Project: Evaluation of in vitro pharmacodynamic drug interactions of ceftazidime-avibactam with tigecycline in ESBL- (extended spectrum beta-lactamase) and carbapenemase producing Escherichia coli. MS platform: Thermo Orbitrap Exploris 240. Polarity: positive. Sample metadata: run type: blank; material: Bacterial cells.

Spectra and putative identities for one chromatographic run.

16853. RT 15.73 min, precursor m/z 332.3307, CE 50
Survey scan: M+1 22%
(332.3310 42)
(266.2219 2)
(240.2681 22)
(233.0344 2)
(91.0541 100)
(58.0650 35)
Composition C23H42N+; not identified further. Class: Benzene and substituted derivatives.
Annotated peaks: 332.3310 precursor; 240.2681 C16H34N+ (loss of C7H8); 91.0541 C7H7+; 58.0650 C3H8N+

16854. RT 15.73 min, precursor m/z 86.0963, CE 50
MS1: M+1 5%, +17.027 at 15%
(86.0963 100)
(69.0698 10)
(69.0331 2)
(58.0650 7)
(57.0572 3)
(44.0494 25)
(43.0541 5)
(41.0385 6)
Composition C5H12N+; not identified further. May be an in-source fragment.
Annotated peaks: 86.0963 precursor; 69.0698 C5H9+ (loss of NH3); 58.0650 C3H8N+ (loss of C2H4); 44.0494 C2H6N+ (loss of C3H6); 43.0541 C3H7+ (loss of C2H5N); 41.0385 C3H5+ (loss of C2H7N)

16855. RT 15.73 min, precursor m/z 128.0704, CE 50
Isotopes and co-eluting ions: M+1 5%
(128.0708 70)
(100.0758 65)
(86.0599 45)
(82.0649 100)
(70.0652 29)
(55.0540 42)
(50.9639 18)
Composition C6H10NO2+; not identified further.
Annotated peaks: 128.0708 precursor; 100.0758 C5H10NO+ (loss of CO); 86.0599 C4H8NO+ (loss of C2H2O); 82.0649 C5H8N+ (loss of CH2O2); 70.0652 C4H8N+ (loss of C2H2O2); 55.0540 C4H7+ (loss of C2H3NO2)

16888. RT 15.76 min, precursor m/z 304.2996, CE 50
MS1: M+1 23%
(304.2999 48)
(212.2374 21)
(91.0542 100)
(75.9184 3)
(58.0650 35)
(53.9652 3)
Composition C21H38N+; not identified further. Class: Benzene and substituted derivatives.
Annotated peaks: 304.2999 precursor; 212.2374 C14H30N+ (loss of C7H8); 91.0542 C7H7+; 58.0650 C3H8N+

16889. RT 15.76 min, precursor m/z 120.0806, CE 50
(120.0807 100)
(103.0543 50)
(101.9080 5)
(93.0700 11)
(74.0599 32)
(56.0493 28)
Composition C8H10N+; not identified further. May be an in-source fragment.
Annotated peaks: 120.0807 precursor; 103.0543 C8H7+ (loss of NH3); 93.0700 C7H9+ (loss of HCN); 56.0493 C3H6N+ (loss of C5H4)

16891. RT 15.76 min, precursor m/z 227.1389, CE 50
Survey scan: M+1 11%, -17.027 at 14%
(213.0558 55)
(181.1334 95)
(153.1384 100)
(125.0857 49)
Composition C11H19N2O3+; not identified further. Class: Carboxylic acids and derivatives.
Annotated peaks: 181.1334 C10H17N2O+ (loss of CH2O2); 153.1384 C9H17N2+ (loss of C2H2O3)

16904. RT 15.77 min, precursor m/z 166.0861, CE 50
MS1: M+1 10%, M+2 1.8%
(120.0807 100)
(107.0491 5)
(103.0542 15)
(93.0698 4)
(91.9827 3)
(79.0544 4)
Neutral formula C9H11NO2 ([M+H]+); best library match Phenylalanine, SMILES NC(Cc1ccccc1)C(=O)O. Belongs to Carboxylic acids and derivatives.
Annotated peaks: 120.0807 C8H10N+ (loss of CH2O2); 107.0491 C7H7O+ (loss of C2H5NO); 103.0542 C8H7+ (loss of CH5NO2); 93.0698 C7H9+ (loss of C2H3NO2); 79.0544 C6H7+ (loss of C3H5NO2)

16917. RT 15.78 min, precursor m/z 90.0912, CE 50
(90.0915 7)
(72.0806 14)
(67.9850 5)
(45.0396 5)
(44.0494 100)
C4H12NO+; most likely C4H11NO as [M+H]+. No structure assigned. Class: Organonitrogen compounds.
Possible structures for C4H11NO [M+H]+ (probability): Dimethylethanolamine, CN(C)CCO: 0.30; 2-(ethylamino)ethanol, CCNCCO: 0.03; not listed: 0.67
Annotated peaks: 90.0915 precursor; 72.0806 C4H10N+ (loss of H2O); 44.0494 C2H6N+ (loss of C2H6O)

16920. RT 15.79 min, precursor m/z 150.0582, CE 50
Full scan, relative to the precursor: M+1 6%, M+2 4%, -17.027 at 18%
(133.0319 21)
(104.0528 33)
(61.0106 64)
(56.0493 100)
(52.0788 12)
C5H12NO2S+; most likely C5H11NO2S as [M+H]+. No structure assigned.
Possible structures for C5H11NO2S [M+H]+ (probability): Methionine, CSCCC(N)C(=O)O: 0.32; not listed: 0.68
Annotated peaks: 133.0319 C5H9O2S+ (loss of NH3); 104.0528 C4H10NS+ (loss of CH2O2); 61.0106 C2H5S+ (loss of C3H7NO2); 56.0493 C3H6N+ (loss of C2H6O2S)

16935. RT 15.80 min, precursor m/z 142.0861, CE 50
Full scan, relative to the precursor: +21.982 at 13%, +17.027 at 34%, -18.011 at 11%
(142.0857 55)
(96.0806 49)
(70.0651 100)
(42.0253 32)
Composition C7H12NO2+; not identified further.
Annotated peaks: 142.0857 precursor; 96.0806 C6H10N+ (loss of CH2O2); 70.0651 C4H8N+ (loss of C3H4O2)

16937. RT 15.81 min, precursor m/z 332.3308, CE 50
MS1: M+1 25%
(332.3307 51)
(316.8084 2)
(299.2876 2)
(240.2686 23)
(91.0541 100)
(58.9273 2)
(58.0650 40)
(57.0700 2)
Composition C23H42N+; not identified further. Class: Benzene and substituted derivatives.
Annotated peaks: 332.3307 precursor; 240.2686 C16H34N+ (loss of C7H8); 91.0541 C7H7+; 58.0650 C3H8N+

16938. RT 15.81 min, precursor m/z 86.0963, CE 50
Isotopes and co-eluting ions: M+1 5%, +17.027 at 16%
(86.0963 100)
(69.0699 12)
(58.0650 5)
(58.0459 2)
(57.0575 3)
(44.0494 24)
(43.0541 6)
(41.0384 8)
Composition C5H12N+; not identified further.
Annotated peaks: 86.0963 precursor; 69.0699 C5H9+ (loss of NH3); 58.0650 C3H8N+ (loss of C2H4); 44.0494 C2H6N+ (loss of C3H6); 43.0541 C3H7+ (loss of C2H5N); 41.0384 C3H5+ (loss of C2H7N)

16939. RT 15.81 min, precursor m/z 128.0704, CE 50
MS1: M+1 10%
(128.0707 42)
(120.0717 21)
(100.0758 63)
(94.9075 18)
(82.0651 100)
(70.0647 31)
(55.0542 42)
Composition C6H10NO2+; not identified further.
Annotated peaks: 128.0707 precursor; 100.0758 C5H10NO+ (loss of CO); 82.0651 C5H8N+ (loss of CH2O2); 70.0647 C4H8N+ (loss of C2H2O2); 55.0542 C4H7+ (loss of C2H3NO2)

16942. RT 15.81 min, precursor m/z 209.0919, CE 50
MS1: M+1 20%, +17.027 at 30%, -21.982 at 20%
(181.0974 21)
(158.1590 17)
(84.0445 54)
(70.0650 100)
Composition C10H13N2O3+; not identified further. Class: Carboxylic acids and derivatives.
Possible structures (probability): 1,7-diazatricyclo[7.3.0.03,7]dodecane-2,6,8-trione, O=C1C2CCC(=O)N2C(=O)C2CCCN12 as [M+H]+: 0.21; Cyclo(Pro-Glu), O=C(O)CCC1NC(=O)C2CCCN2C1=O as [M+H-H2O]+: 0.10; PyroGlu-Pro, O=C1CCC(C(=O)N2CCCC2C(=O)O)N1 as [M+H-H2O]+: 0.06; not listed: 0.63
Annotated peaks: 181.0974 C9H13N2O2+ (loss of CO); 84.0445 C4H6NO+; 70.0650 C4H8N+

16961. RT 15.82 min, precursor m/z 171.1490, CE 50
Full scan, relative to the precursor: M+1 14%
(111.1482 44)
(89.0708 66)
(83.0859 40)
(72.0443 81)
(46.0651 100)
C9H19N2O+; most likely C9H18N2O as [M+H]+. No structure assigned.
Possible structures for C9H18N2O [M+H]+ (probability): 3-Cyclohexyl-1,1-dimethylurea, CN(C)C(=O)NC1CCCCC1: 0.28; not listed: 0.72
Annotated peaks: 89.0708 C3H9N2O+ (loss of C6H10); 83.0859 C6H11+ (loss of C3H8N2O); 72.0443 C3H6NO+ (loss of C6H13N); 46.0651 C2H8N+

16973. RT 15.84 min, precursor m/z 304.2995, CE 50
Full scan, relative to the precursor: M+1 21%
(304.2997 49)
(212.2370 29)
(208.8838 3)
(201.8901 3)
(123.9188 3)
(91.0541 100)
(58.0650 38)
Composition C21H38N+; not identified further. Class: Benzene and substituted derivatives.
Annotated peaks: 304.2997 precursor; 212.2370 C14H30N+ (loss of C7H8); 91.0541 C7H7+; 58.0650 C3H8N+

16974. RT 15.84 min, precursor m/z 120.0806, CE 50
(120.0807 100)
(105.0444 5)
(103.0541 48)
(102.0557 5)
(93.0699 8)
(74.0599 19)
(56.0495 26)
Composition C8H10N+; not identified further. May be an in-source fragment.
Annotated peaks: 120.0807 precursor; 103.0541 C8H7+ (loss of NH3); 93.0699 C7H9+ (loss of HCN); 56.0495 C3H6N+ (loss of C5H4)

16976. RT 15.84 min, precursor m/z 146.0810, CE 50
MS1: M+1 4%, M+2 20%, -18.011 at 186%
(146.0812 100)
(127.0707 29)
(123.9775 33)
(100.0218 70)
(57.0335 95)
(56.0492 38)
Composition C6H12NO3+; not identified further.
Annotated peaks: 146.0812 precursor; 57.0335 C3H5O+ (loss of C3H7NO2); 56.0492 C3H6N+ (loss of C3H6O3)

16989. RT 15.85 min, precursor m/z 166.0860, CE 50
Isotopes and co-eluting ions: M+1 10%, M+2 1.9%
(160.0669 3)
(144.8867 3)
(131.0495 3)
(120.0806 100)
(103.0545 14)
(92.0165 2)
C9H11NO2, seen as [M+H]+; assigned to Phenylalanine, NC(Cc1ccccc1)C(=O)O. Class: Carboxylic acids and derivatives.
Possible structures for C9H11NO2 [M+H]+ (probability): Phenylalanine, NC(Cc1ccccc1)C(=O)O: 0.94; not listed: 0.06
Annotated peaks: 120.0806 C8H10N+ phenylalanine immonium; 103.0545 C8H7+ (loss of CH5NO2)

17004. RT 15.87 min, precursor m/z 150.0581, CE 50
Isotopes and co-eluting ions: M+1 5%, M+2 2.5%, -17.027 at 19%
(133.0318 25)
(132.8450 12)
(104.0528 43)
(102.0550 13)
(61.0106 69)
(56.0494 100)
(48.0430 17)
Putatively Methionine (C5H11NO2S, [M+H]+): CSCCC(N)C(=O)O Stereochemistry is not determined.
Annotated peaks: 133.0318 C5H9O2S+ (loss of NH3); 104.0528 C4H10NS+ (loss of CH2O2); 102.0550 C4H8NO2+ (loss of CH4S); 61.0106 C2H5S+ (loss of C3H7NO2); 56.0494 C3H6N+ (loss of C2H6O2S)

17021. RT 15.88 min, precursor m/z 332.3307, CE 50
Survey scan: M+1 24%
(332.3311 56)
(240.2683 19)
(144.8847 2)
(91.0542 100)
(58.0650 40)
[M]+ of C23H42N: Benzyl-dimethyl-tetradecylammonium, CCCCCCCCCCCCCC[N+](C)(C)Cc1ccccc1, or an isomer much like it. Class: Benzene and substituted derivatives.
Possible structures for C23H42N [M]+ (probability): Benzyl-dimethyl-tetradecylammonium, CCCCCCCCCCCCCC[N+](C)(C)Cc1ccccc1: 0.96; not listed: 0.04
Annotated peaks: 332.3311 precursor; 240.2683 C16H34N+ (loss of C7H8); 91.0542 C7H7+; 58.0650 C3H8N+

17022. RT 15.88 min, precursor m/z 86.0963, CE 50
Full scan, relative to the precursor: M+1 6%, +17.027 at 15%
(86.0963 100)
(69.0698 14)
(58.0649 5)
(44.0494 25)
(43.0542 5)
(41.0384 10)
Composition C5H12N+; not identified further.
Annotated peaks: 86.0963 precursor; 69.0698 C5H9+ (loss of NH3); 58.0649 C3H8N+ (loss of C2H4); 44.0494 C2H6N+ (loss of C3H6); 43.0542 C3H7+ (loss of C2H5N); 41.0384 C3H5+ (loss of C2H7N)

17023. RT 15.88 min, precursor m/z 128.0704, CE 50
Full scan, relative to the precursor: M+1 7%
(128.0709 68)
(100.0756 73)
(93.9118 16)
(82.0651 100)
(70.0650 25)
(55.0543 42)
C6H10NO2+; most likely C6H9NO2 as [M+H]+. No structure assigned.
Annotated peaks: 128.0709 precursor; 100.0756 C5H10NO+ (loss of CO); 82.0651 C5H8N+ (loss of CH2O2); 70.0650 C4H8N+ (loss of C2H2O2); 55.0543 C4H7+ (loss of C2H3NO2)

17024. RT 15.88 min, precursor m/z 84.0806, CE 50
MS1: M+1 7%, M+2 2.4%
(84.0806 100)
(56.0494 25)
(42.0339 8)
Composition C5H10N+; not identified further. May be an in-source fragment.
Annotated peaks: 84.0806 precursor; 56.0494 C3H6N+ (loss of C2H4); 42.0339 C2H4N+ (loss of C3H6)

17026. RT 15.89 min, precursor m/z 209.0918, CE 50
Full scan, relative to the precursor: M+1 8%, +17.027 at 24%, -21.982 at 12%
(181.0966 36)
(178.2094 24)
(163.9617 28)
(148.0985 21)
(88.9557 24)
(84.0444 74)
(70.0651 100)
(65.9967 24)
Composition C10H13N2O3+; not identified further. Class: Carboxylic acids and derivatives.
Possible structures (probability): 1,7-diazatricyclo[7.3.0.03,7]dodecane-2,6,8-trione, O=C1C2CCC(=O)N2C(=O)C2CCCN12 as [M+H]+: 0.21; Cyclo(Pro-Glu), O=C(O)CCC1NC(=O)C2CCCN2C1=O as [M+H-H2O]+: 0.10; PyroGlu-Pro, O=C1CCC(C(=O)N2CCCC2C(=O)O)N1 as [M+H-H2O]+: 0.06; not listed: 0.63
Annotated peaks: 181.0966 C9H13N2O2+ (loss of CO); 84.0444 C4H6NO+; 70.0651 C4H8N+; 65.9967 C3NO+

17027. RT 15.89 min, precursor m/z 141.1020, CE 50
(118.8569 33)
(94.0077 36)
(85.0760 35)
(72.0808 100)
Composition C7H13N2O+; not identified further.
Annotated peaks: 85.0760 C4H9N2+ (loss of C3H4O); 72.0808 C4H10N+ (loss of C3H3NO)

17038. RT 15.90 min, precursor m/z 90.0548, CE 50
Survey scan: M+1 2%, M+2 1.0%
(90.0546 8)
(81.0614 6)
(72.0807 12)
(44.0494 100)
Composition C3H8NO2+; not identified further.
Possible structures for C3H7NO2 [M+H]+ (probability): Alanine, CC(N)C(=O)O: 0.26; Sarcosine, CNCC(=O)O: 0.03; not listed: 0.71
Annotated peaks: 90.0546 precursor; 44.0494 C2H6N+ (loss of CH2O2)

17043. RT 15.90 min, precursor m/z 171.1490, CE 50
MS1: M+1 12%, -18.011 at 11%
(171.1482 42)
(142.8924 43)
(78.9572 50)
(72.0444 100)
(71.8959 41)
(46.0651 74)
Composition C9H19N2O+; not identified further.
Annotated peaks: 171.1482 precursor; 72.0444 C3H6NO+ (loss of C6H13N); 46.0651 C2H8N+

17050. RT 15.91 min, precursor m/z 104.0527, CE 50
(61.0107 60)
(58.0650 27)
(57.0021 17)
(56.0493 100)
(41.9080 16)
Composition C4H10NS+; not identified further. May be an in-source fragment.
Annotated peaks: 61.0107 C2H5S+ (loss of C2H5N); 58.0650 C3H8N+ (loss of CH2S); 56.0493 C3H6N+ (loss of CH4S)

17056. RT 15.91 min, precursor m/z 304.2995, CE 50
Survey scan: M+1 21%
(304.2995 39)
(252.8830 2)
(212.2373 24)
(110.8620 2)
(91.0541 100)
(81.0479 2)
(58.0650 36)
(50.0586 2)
Composition C21H38N+; not identified further. Class: Benzene and substituted derivatives.
Annotated peaks: 304.2995 precursor; 212.2373 C14H30N+ (loss of C7H8); 91.0541 C7H7+; 58.0650 C3H8N+

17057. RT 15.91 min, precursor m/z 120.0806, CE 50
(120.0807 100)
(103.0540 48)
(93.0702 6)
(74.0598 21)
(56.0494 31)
Composition C8H10N+; not identified further. May be an in-source fragment.
Annotated peaks: 120.0807 precursor; 103.0540 C8H7+ (loss of NH3); 93.0702 C7H9+ (loss of HCN); 56.0494 C3H6N+ (loss of C5H4)

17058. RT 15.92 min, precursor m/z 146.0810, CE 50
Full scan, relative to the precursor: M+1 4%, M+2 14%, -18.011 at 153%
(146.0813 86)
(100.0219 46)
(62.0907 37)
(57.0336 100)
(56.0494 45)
Composition C6H12NO3+; not identified further.
Annotated peaks: 146.0813 precursor; 57.0336 C3H5O+ (loss of C3H7NO2); 56.0494 C3H6N+ (loss of C3H6O3)

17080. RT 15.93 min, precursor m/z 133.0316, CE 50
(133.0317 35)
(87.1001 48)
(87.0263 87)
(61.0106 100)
Composition C5H9O2S+; not identified further.
Annotated peaks: 133.0317 precursor; 87.0263 C4H7S+ (loss of CH2O2); 61.0106 C2H5S+ (loss of C3H4O2)

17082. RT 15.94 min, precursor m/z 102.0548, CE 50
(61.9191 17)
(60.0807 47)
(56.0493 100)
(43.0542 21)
Composition C4H8NO2+; not identified further. May be an in-source fragment.
Annotated peaks: 56.0493 C3H6N+ (loss of CH2O2); 43.0542 C3H7+ (loss of CHNO2)

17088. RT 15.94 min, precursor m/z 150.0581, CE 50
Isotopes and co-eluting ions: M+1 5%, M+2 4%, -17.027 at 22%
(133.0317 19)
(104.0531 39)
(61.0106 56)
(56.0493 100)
C5H11NO2S, seen as [M+H]+; assigned to Methionine, CSCCC(N)C(=O)O. Class: Carboxylic acids and derivatives.
Possible structures for C5H11NO2S [M+H]+ (probability): Methionine, CSCCC(N)C(=O)O: 0.91; not listed: 0.09
Annotated peaks: 133.0317 C5H9O2S+ (loss of NH3); 104.0531 C4H10NS+ (loss of CH2O2); 61.0106 C2H5S+ (loss of C3H7NO2); 56.0493 C3H6N+ (loss of C2H6O2S)

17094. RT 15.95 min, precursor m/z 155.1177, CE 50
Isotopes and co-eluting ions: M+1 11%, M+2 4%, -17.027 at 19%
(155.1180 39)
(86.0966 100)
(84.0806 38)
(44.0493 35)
Composition C8H15N2O+; not identified further.
Annotated peaks: 155.1180 precursor; 86.0966 C5H12N+ (loss of C3H3NO); 84.0806 C5H10N+ (loss of C3H5NO); 44.0493 C2H6N+

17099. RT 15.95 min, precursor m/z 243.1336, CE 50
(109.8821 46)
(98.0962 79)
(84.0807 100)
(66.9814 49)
Composition C11H19N2O4+; not identified further. Class: Carboxylic acids and derivatives.
Annotated peaks: 98.0962 C6H12N+; 84.0807 C5H10N+

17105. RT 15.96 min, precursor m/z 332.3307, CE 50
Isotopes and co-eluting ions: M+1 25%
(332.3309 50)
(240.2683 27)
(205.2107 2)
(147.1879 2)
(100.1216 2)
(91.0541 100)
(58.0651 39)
Composition C23H42N+; not identified further. Class: Benzene and substituted derivatives.
Annotated peaks: 332.3309 precursor; 240.2683 C16H34N+ (loss of C7H8); 91.0541 C7H7+; 58.0651 C3H8N+
